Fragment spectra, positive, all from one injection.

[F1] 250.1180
m/z 85.0285 <13.49%> = C4H5O2+ loss of C8H11N3O; 85.0761 <13.28%> = C4H9N2+ loss of C8H7NO3; 86.0238 <6.09%> = C3H4NO2+ loss of C9H12N2O; 88.0757 <92.09%> = C4H10NO+ loss of C8H6N2O2; 138.0550 <8.44%> = C7H8NO2+ loss of C5H8N2O; 150.0551 <20.37%> = C8H8NO2+ loss of C4H8N2O; 166.0499 <84.33%> = C8H8NO3+ loss of C4H8N2; 167.0534 <4.80%>; 176.0705 <5.35%> = C10H10NO2+ loss of C2H6N2O; 178.0527 <6.09%>; 178.0863 <31.76%> = C10H12NO2+ loss of C2H4N2O; 179.0804 <15.67%>; 182.1177 <13.01%> = C10H16NO2+ loss of C2N2O; 205.0972 <11.60%> = C11H13N2O2+ loss of CH3NO; 207.0765 <100.00%> = C10H11N2O3+ loss of C2H5N; 208.0798 <12.17%>; 222.0445 <11.17%>; 222.1234 <7.45%> = C11H16N3O2+ loss of CO; 232.1543 <15.99%>; 233.0924 <11.83%> = C12H13N2O3+ loss of NH3; 240.0539 <5.72%>; 250.1183 <55.08%> = precursor.
Assignment: Tentative composition C12H16N3O3+. Retention time: 0.6 min.

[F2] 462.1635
m/z 85.0285 <42.99%> = C4H5O2+; 97.0284 <11.65%> = C5H5O2+; 109.0283 <4.97%> = C6H5O2+; 120.0444 <94.97%> = C7H6NO+; 121.0478 <7.34%>; 127.0390 <13.68%> = C6H7O3+; 132.0444 <5.55%> = C8H6NO+; 138.0549 <100.00%> = C7H8NO2+; 139.0587 <6.90%>; 145.0497 <10.57%> = C6H9O4+; 162.0549 <13.70%> = C9H8NO2+; 164.0164 <18.25%>; 180.0656 <10.16%> = C9H10NO3+; 198.0548 <20.26%> = C12H8NO2+; 208.0603 <28.17%> = C10H10NO4+; 216.0660 <5.68%> = C12H10NO3+; 228.0692 <5.16%>; 246.0760 <5.63%> = C13H12NO4+; 264.0863 <24.79%> = C13H14NO5+ loss of C6H14O7; 282.0648 <11.47%>; 282.1012 <8.73%>; 300.1118 <10.03%>.
Assignment: Ion C19H28NO12+, likely [M+H]+ of C19H27NO12; structure open. Likely class: Benzene and substituted derivatives. Retention time: 0.7 min.

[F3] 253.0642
m/z 84.9597 <3.91%>; 136.0216 <7.48%> = C7H6NS+ loss of C4H7NO3; 164.0165 <100.00%> = C8H6NOS+ loss of C3H7NO2; 165.0199 <10.08%>; 166.0144 <3.11%>; 190.0321 <4.05%> = C10H8NOS+ loss of CH5NO2; 236.0375 <17.22%> = C11H10NO3S+ loss of NH3.
Assignment: Tentative composition C11H13N2O3S+. Retention time: 0.9 min.

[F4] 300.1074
m/z 85.0285 <37.77%> = C4H5O2+; 86.0973 <4.16%> = C5H12N+; 97.0294 <8.81%>; 102.0925 <4.44%>; 109.0296 <4.89%>; 110.0724 <6.13%>; 120.0444 <100.00%> = C7H6NO+ loss of C6H12O6; 121.0475 <8.07%>; 127.0390 <10.49%> = C6H7O3+ loss of C7H11NO4; 132.0460 <6.07%>; 134.0616 <7.04%>; 138.0550 <51.90%> = C7H8NO2+ loss of C6H10O5; 139.0608 <6.25%>; 140.0706 <24.57%> = C7H10NO2+ loss of C6H8O5; 147.0440 <15.87%> = C9H7O2+ loss of C4H11NO5; 150.0567 <5.51%>; 156.0768 <13.31%>; 162.0571 <10.47%>; 198.0548 <28.12%> = C12H8NO2+ loss of CH10O5; 228.0690 <6.35%>; 246.0807 <5.39%>; 264.0864 <12.70%> = C13H14NO5+ loss of 2 H2O.
Assignment: Ion C13H18NO7+, likely [M+H]+ of C13H17NO7; structure open. Retention time: 0.9 min.
Candidates for C13H17NO7 [M+H]+, with the chance of each: O=C(O)c1ccccc1NC1OC(CO)C(O)C(O)C1O (0.36); anthraniloyl-O-glucose, Nc1ccccc1C(=O)OC1OC(CO)C(O)C(O)C1O (0.05); not listed (0.59)

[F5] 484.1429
m/z 109.0294 <5.71%> = C6H5O2+; 140.0701 <10.92%> = C7H10NO2+; 143.0315 <94.43%> = C4H8NaO4+; 144.0367 <5.64%>; 146.0620 <6.91%>; 184.0373 <14.98%> = C9H7NNaO2+; 188.0707 <41.16%> = C11H10NO2+; 202.0475 <81.98%> = C9H9NNaO3+; 203.0516 <14.59%>; 205.0974 <12.08%>; 304.0840 <5.24%>; 322.0894 <100.00%> = C13H17NNaO7+ loss of C6H10O5; 323.0935 <17.41%>; 364.1004 <47.66%> = C15H19NNaO8+ loss of C4H8O4; 365.1100 <8.85%>; 484.1424 <39.18%> = precursor.
Assignment: Ion C19H27NNaO12+, likely [M+Na]+ of C19H27NO12; structure open. Retention time: 1.0 min.

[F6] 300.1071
m/z 85.0285 <40.23%> = C4H5O2+; 86.0973 <5.69%> = C5H12N+; 97.0285 <8.84%> = C5H5O2+; 109.0294 <5.03%> = C6H5O2+ loss of C7H13NO5; 120.0444 <100.00%> = C7H6NO+ loss of C6H12O6; 121.0480 <9.05%>; 127.0389 <9.25%> = C6H7O3+ loss of C7H11NO4; 132.0458 <4.93%>; 134.0619 <6.60%>; 138.0550 <52.69%> = C7H8NO2+ loss of C6H10O5; 139.0601 <5.30%>; 162.0548 <10.35%> = C9H8NO2+ loss of C4H10O5; 183.1521 <5.40%>; 198.0551 <31.88%> = C12H8NO2+ loss of CH10O5; 208.0632 <6.91%>; 228.0686 <7.75%>; 264.0869 <15.42%> = C13H14NO5+ loss of 2 H2O.
Assignment: Ion C13H18NO7+, likely [M+H]+ of C13H17NO7; structure open. Retention time: 1.3 min.
Candidates for C13H17NO7 [M+H]+, with the chance of each: O=C(O)c1ccccc1NC1OC(CO)C(O)C(O)C1O (0.36); anthraniloyl-O-glucose, Nc1ccccc1C(=O)OC1OC(CO)C(O)C(O)C1O (0.05); not listed (0.59)

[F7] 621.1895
m/z 140.0681 <16.69%> = C5H11NNaO2+; 143.0327 <5.26%>; 160.0372 <25.42%> = C7H7NNaO2+; 185.0420 <34.06%> = C6H10NaO5+; 202.0492 <5.09%> = C11H8NO3+; 231.0518 <3.34%>; 322.0894 <100.00%> = C13H17NNaO7+; 323.0923 <16.66%>.
Assignment: Ion C26H34N2NaO14+, likely [2M+Na]+ of C13H17NO7; structure open. This ion alone may not settle the call. Retention time: 1.3 min.

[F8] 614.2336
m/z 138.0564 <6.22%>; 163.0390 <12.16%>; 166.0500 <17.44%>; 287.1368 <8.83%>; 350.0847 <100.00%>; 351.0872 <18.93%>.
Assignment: Unassigned. Retention time: 1.7 min.

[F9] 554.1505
m/z 81.0338 <26.37%> = C5H5O+; 85.0285 <73.83%> = C4H5O2+; 87.0086 <19.03%> = C3H3O3+; 97.0285 <48.66%> = C5H5O2+; 105.0183 <21.92%> = C3H5O4+; 109.0284 <40.01%> = C6H5O2+; 123.0440 <25.15%> = C7H7O2+; 127.0390 <79.79%> = C6H7O3+; 135.0444 <23.96%> = C8H7O2+; 137.0232 <22.83%> = C7H5O3+; 139.0388 <100.00%> = C7H7O3+; 145.0513 <24.88%>; 151.0406 <20.50%>; 163.0392 <29.42%> = C9H7O3+; 166.0517 <14.71%>; 168.9608 <14.89%> = C2HO9+; 198.9713 <18.54%> = C3H3O10+; 234.9931 <15.53%> = C3H7O12+; 265.9783 <19.75%> = C6H4NO11+; 287.0542 <26.32%> = C15H11O6+; 289.0699 <50.10%> = C15H13O6+; 331.0865 <17.74%> = C10H19O12+.
Assignment: Composition C24H28NO14+; not identified further. Retention time: 2.3 min.

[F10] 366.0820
m/z 81.0336 <52.59%> = C5H5O+; 85.0285 <88.13%> = C4H5O2+; 87.0077 <15.31%> = C3H3O3+; 97.0285 <16.03%> = C5H5O2+; 99.0440 <23.65%> = C5H7O2+; 105.0193 <14.29%>; 109.0285 <52.15%> = C6H5O2+; 127.0389 <100.00%> = C6H7O3+; 136.0394 <47.27%> = C7H6NO2+; 145.0498 <14.70%> = C6H9O4+; 147.0445 <5.91%> = C9H7O2+; 148.0393 <45.43%> = C8H6NO2+; 161.0962 <30.91%> = C11H13O+; 171.0317 <9.61%>; 173.1192 <4.10%>; 178.0521 <8.68%>; 189.0419 <18.59%> = C10H7NO3+•; 202.0520 <4.74%>; 205.0599 <9.19%>; 231.0538 <13.62%> = C12H9NO4+•; 244.0603 <37.13%> = C13H10NO4+ loss of C3H6O5; 277.0568 <13.60%> = C10H13O9+ loss of C6H3N.
Assignment: Composition C16H16NO9+; not identified further. This ion alone may not settle the call. Retention time: 2.3 min.

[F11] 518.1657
m/z 81.0344 <3.38%>; 119.0491 <6.52%> = C8H7O+; 147.0439 <9.22%> = C9H7O2+; 175.0389 <41.36%> = C10H7O3+; 176.0449 <3.67%>; 194.0475 <3.80%>; 207.0652 <100.00%> = C11H11O4+; 208.0685 <9.72%>; 283.0635 <3.58%>; 313.0694 <4.80%> = C17H13O6+; 351.1080 <5.31%> = C17H19O8+ loss of C8H9NO3.
Assignment: Composition C25H28NO11+; not identified further. Retention time: 2.6 min.

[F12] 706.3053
m/z 133.0648 <16.03%> = C9H9O+; 140.0704 <12.92%>; 149.0598 <10.36%> = C9H9O2+; 152.0709 <12.17%> = C8H10NO2+; 161.0597 <84.86%> = C10H9O2+; 162.0636 <9.08%>; 177.0546 <16.66%> = C10H9O3+; 181.0857 <9.63%> = C10H13O3+; 183.0653 <11.46%> = C9H11O4+; 191.0699 <9.42%> = C11H11O3+; 193.0859 <100.00%> = C11H13O3+; 194.0920 <13.99%>; 207.0648 <14.76%> = C11H11O4+; 209.0807 <33.37%> = C11H13O4+; 216.0866 <34.40%> = C9H14NO5+; 299.0542 <15.69%> = C16H11O6+; 327.0504 <10.49%> = C17H11O7+; 329.0647 <16.44%> = C17H13O7+; 395.0764 <12.61%>; 413.0863 <27.54%> = C21H17O9+; 444.0923 <10.80%> = C21H18NO10+; 498.1068 <8.58%>.
Assignment: Composition C35H48NO14+; not identified further. Retention time: 2.7 min.

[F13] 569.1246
m/z 86.0964 <11.36%> = C5H12N+; 125.0015 <4.51%>; 178.0512 <3.12%>; 184.0733 <100.00%>; 306.0526 <3.51%>; 319.0574 <10.75%>; 320.0645 <9.42%>; 335.0575 <6.41%>; 347.0577 <4.80%>; 348.0646 <4.90%>; 448.0795 <3.16%>; 449.0822 <7.36%>; 466.0872 <12.11%>; 467.0910 <10.52%>; 551.1152 <12.85%> = C21H19F3N8O5P+ loss of H2O; 552.1266 <5.00%>; 569.1274 <26.61%> = precursor.
Assignment: C21H21F3N8O6P+ fits the precursor and fragments; [M+H]+ of C21H20F3N8O6P. Structure not assigned. Retention time: 3.0 min.

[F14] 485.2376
m/z 85.0292 <6.14%> = C4H5O2+; 95.0861 <3.50%>; 105.0192 <4.82%> = C3H5O4+; 109.1023 <5.15%>; 111.0803 <9.85%> = C7H11O+; 127.0403 <4.00%>; 135.0806 <7.86%> = C9H11O+; 135.1185 <10.01%>; 149.0978 <6.26%>; 161.1341 <4.56%>; 177.1654 <3.79%>; 191.1819 <3.85%>; 201.1669 <5.72%>; 219.1744 <100.00%> = C15H23O+; 220.1775 <19.04%>; 232.0738 <5.82%>; 237.1848 <20.34%> = C15H25O2+; 238.1925 <4.57%>.
Assignment: Composition C24H37O10+; not identified further. Retention time: 3.1 min.

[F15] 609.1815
m/z 85.0285 <31.76%> = C4H5O2+; 207.0652 <14.17%> = C11H11O4+; 299.0544 <17.50%> = C16H11O6+; 301.0702 <15.73%> = C16H13O6+; 313.0698 <88.18%> = C17H13O6+; 314.0733 <20.51%>; 315.0479 <14.49%>; 325.0702 <13.57%> = C18H13O6+; 339.0861 <24.56%> = C19H15O6+; 343.0811 <23.43%> = C18H15O7+; 353.1026 <18.07%> = C20H17O6+; 367.0809 <25.24%> = C20H15O7+; 381.0969 <34.57%> = C21H17O7+; 395.0759 <23.30%>; 409.0918 <75.34%>; 410.0951 <20.43%>; 413.0858 <13.28%> = C21H17O9+ loss of C7H16O6; 427.1023 <100.00%> = C22H19O9+ loss of C6H14O6; 428.1055 <28.44%>; 445.1127 <65.19%> = C22H21O10+ loss of C6H12O5; 446.1165 <18.42%>; 463.1232 <22.27%> = C22H23O11+ loss of C6H10O4.
Assignment: Ion C28H33O15+, likely [M+H]+ of C28H32O15; structure open. Retention time: 3.1 min.

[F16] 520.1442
m/z 85.0291 <3.15%>; 119.0491 <5.41%> = C8H7O+; 147.0441 <100.00%> = C9H7O2+; 148.0476 <12.38%>; 165.0548 <5.86%> = C9H9O3+; 177.0572 <3.70%>; 191.0700 <11.83%> = C11H11O3+; 194.0449 <8.81%> = C9H8NO4+; 219.1773 <3.29%>; 291.0907 <5.02%>; 309.1007 <3.22%>; 391.2516 <3.26%>; 409.2560 <22.03%>.
Assignment: Composition C24H26NO12+; not identified further. Retention time: 3.2 min.

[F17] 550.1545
m/z 145.0283 <23.33%> = C9H5O2+; 163.0390 <6.82%> = C9H7O3+; 177.0546 <100.00%> = C10H9O3+; 178.0582 <12.55%>; 184.0735 <6.98%>; 194.0448 <12.60%> = C9H8NO4+; 221.0814 <8.62%> = C12H13O4+; 321.0974 <6.59%> = C16H17O7+.
Assignment: Ion C25H28NO13+, likely [M+H]+ of C25H27NO13; structure open. Retention time: 3.2 min.

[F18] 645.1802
m/z 287.0537 <7.10%>; 322.0484 <1.87%>; 323.0568 <1.94%>; 335.0514 <16.67%> = C17H12NaO6+; 336.0644 <5.00%>; 347.0530 <17.86%> = C18H12NaO6+; 348.0613 <3.23%>; 363.0470 <14.01%> = C18H12NaO7+; 364.0552 <2.23%>; 365.0701 <5.82%>; 393.0580 <6.66%> = C19H14NaO8+; 395.0738 <12.54%> = C19H16NaO8+; 396.0815 <1.99%>; 431.0787 <2.80%> = C15H20NaO13+; 449.0844 <22.78%> = C22H18NaO9+ loss of C7H16O6; 450.0977 <5.21%>; 467.0941 <53.56%> = C22H20NaO10+ loss of C7H14O5; 468.0981 <14.89%>; 499.1288 <3.81%>; 613.1523 <33.30%> = C28H30NaO14+ loss of CH4O; 614.1541 <13.78%>; 645.1787 <100.00%> = precursor.
Assignment: Ion C29H34NaO15+, likely [M+Na]+ of C29H34O15; structure open. Retention time: 3.3 min.

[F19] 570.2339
m/z 81.0706 <3.30%>; 86.0972 <3.64%>; 91.0547 <7.72%> = C7H7+; 105.0340 <3.03%>; 119.0492 <24.99%> = C8H7O+; 147.0441 <100.00%> = C9H7O2+; 148.0490 <11.36%>; 151.0773 <12.07%>; 179.0723 <3.35%>; 184.0759 <3.14%>; 187.0774 <3.02%>; 191.0726 <3.32%>; 217.0894 <11.92%> = C16H11N+•; 287.0587 <4.86%>; 339.1234 <28.88%> = C20H19O5+; 340.1314 <12.77%> = C20H20O5+•; 371.1479 <19.49%> = C21H23O6+ loss of C9H13NO4; 372.1597 <4.84%> = C24H22NO3+ loss of C6H14O7; 389.2381 <8.98%>.
Assignment: Ion C30H36NO10+, likely [M+NH4]+ of C30H32O10; structure open. Retention time: 3.7 min.

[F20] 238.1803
m/z 79.0551 <2.22%> = C6H7+ loss of C8H17NO2; 83.0857 <7.12%> = C6H11+ loss of C8H13NO2; 85.0648 <10.84%> = C5H9O+ loss of C9H15NO; 98.0611 <2.32%>; 103.0764 <2.48%>; 105.0336 <12.16%> = C7H5O+ loss of C7H19NO; 108.0808 <4.75%> = C7H10N+ loss of C7H14O2; 109.1025 <4.80%>; 111.0815 <2.29%>; 121.1026 <3.44%>; 122.0601 <21.55%> = C7H8NO+ loss of C7H16O; 136.0760 <6.30%> = C8H10NO+ loss of C6H14O; 153.1298 <3.01%>; 163.0755 <11.40%>; 169.1227 <7.86%> = C10H17O2+ loss of C4H7N; 178.1591 <36.16%> = C12H20N+ loss of C2H4O2; 179.1626 <5.44%>; 206.1542 <17.09%> = C13H20NO+ loss of CH4O; 207.1608 <2.50%>; 210.1854 <30.08%> = C13H24NO+ loss of CO; 211.1884 <4.20%>; 238.1803 <100.00%> = precursor.
Assignment: Tentative composition C14H24NO2+. Retention time: 3.8 min.

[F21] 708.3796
m/z 93.0705 <3.88%>; 105.0713 <8.56%>; 131.0861 <3.99%>; 133.1023 <3.37%>; 147.0449 <3.92%>; 147.1180 <7.90%>; 257.1930 <4.50%>; 275.2002 <67.09%> = C18H27O2+; 276.2038 <14.94%>; 293.2148 <8.53%>; 349.1980 <3.98%>; 349.2374 <100.00%> = C21H33O4+; 350.2403 <26.25%>; 367.2497 <16.46%> = C21H35O5+; 368.0226 <4.29%>; 368.2568 <3.34%>; 386.0385 <8.24%>; 447.3584 <3.22%>; 597.4972 <3.37%>.
Assignment: Ion C33H58NO15+, likely [M+NH4]+ of C33H54O15; structure open. Retention time: 3.9 min.
Candidates for C33H54O15 [M+NH4]+, with the chance of each: CCC=CCC1C(=O)C=CC1CCCCCCCC(=O)OC(CO)COC1OC(COC2OC(CO)C(O)C(O)C2O)C(O)C(O)C1O (0.11); CCC=CCC1C(=O)C=CC1CCCCCCCC(=O)OCC(O)COC1OC(COC2OC(CO)C(O)C(O)C2O)C(O)C(O)C1O (in silico) (0.04); not listed (0.85)

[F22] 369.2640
m/z 79.0544 <25.24%> = C6H7+; 81.0700 <83.20%> = C6H9+; 83.0865 <58.54%> = C6H11+; 91.0543 <26.37%> = C7H7+; 93.0699 <44.09%> = C7H9+; 95.0856 <47.58%> = C7H11+; 99.0805 <54.05%> = C6H11O+; 105.0698 <31.64%> = C8H9+; 107.0855 <35.82%> = C8H11+; 111.0817 <37.40%>; 119.0871 <38.33%>; 121.1026 <31.03%>; 123.1168 <25.10%> = C9H15+; 124.0870 <62.11%>; 133.1011 <34.62%> = C10H13+; 147.0441 <34.91%>; 147.1168 <73.68%> = C11H15+; 149.1327 <34.25%> = C11H17+; 151.1122 <30.96%> = C10H15O+; 165.1275 <45.80%> = C11H17O+; 277.2160 <88.53%> = C18H29O2+ loss of C3H8O3; 369.2634 <100.00%> = precursor.
Assignment: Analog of MG 18:2; mass difference +13.9793, +O -H2. So [M+H]+ of C21H36O5. The link is tentative. Retention time: 4.1 min.

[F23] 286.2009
m/z 81.0707 <30.25%> = C6H9+; 84.9604 <9.06%>; 86.0971 <10.30%> = C5H12N+; 95.0863 <28.98%> = C7H11+ loss of C8H17NO4; 105.0711 <8.52%>; 107.0863 <13.67%> = C8H11+ loss of C7H17NO4; 113.0608 <13.73%>; 117.0708 <14.27%> = C9H9+ loss of C6H19NO4; 119.0867 <11.31%>; 123.1179 <10.61%>; 131.0869 <13.09%>; 165.1140 <16.74%> = C10H15NO+•; 175.0770 <11.34%>; 203.1078 <8.26%>; 205.1224 <100.00%> = C13H17O2+ loss of C2H11NO2; 222.9017 <11.86%>; 239.0249 <12.11%>; 240.0298 <30.37%>; 240.1010 <9.37%>; 240.9137 <40.82%>; 241.1986 <32.62%>; 257.0361 <10.17%>.
Assignment: Composition C15H28NO4+; not identified further. Retention time: 4.3 min.

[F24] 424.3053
m/z 81.0705 <3.81%>; 90.9775 <3.81%>; 147.0458 <3.99%>; 157.1228 <7.52%> = C9H17O2+; 168.1020 <7.62%> = C9H14NO2+; 180.1385 <12.88%> = C11H18NO+; 220.9377 <3.92%>; 268.1496 <3.21%>; 268.1631 <4.76%>; 268.1904 <100.00%> = C15H26NO3+ loss of C9H16O2; 269.1940 <19.89%>; 424.3056 <74.61%> = precursor.
Assignment: Composition C24H42NO5+; not identified further. This ion alone may not settle the call. Retention time: 4.5 min.

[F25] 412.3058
m/z 81.0704 <9.93%> = C6H9+; 97.0651 <5.60%> = C6H9O+; 105.0706 <5.29%> = C8H9+; 109.0653 <6.27%> = C7H9O+; 123.0811 <5.82%> = C8H11O+; 133.1033 <7.87%>; 135.1189 <6.18%>; 145.1024 <5.66%>; 147.0458 <23.23%>; 148.0489 <4.51%>; 202.1091 <6.70%>; 257.1933 <7.63%>; 267.1259 <10.23%>; 275.1996 <55.81%>; 276.2062 <10.25%>; 285.1385 <5.15%>; 301.1436 <7.09%>; 324.3267 <39.01%> = C21H42NO+ loss of C2O4; 349.2375 <100.00%> = C21H33O4+ loss of C2H9NO; 350.2469 <24.43%> = C21H34O4+•; 351.2455 <8.25%>; 395.4054 <18.51%>.
Assignment: Composition C23H42NO5+; not identified further. Retention time: 4.6 min.
Candidates for C23H38O5 [M+NH4]+, with the chance of each: Gemeprost, CCCCC(C)(C)C(O)C=CC1C(O)CC(=O)C1CCCCC=CC(=O)OC (0.25); not listed (0.75)

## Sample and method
Organism or sample type: Zea mays
Instrument: Q-Exactive
Preparation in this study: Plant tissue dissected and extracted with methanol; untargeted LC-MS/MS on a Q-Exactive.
Treatment: untreated control
Material: corn plant tissue
Extract: methanol
Project: Corn-Bacillus Interaction V
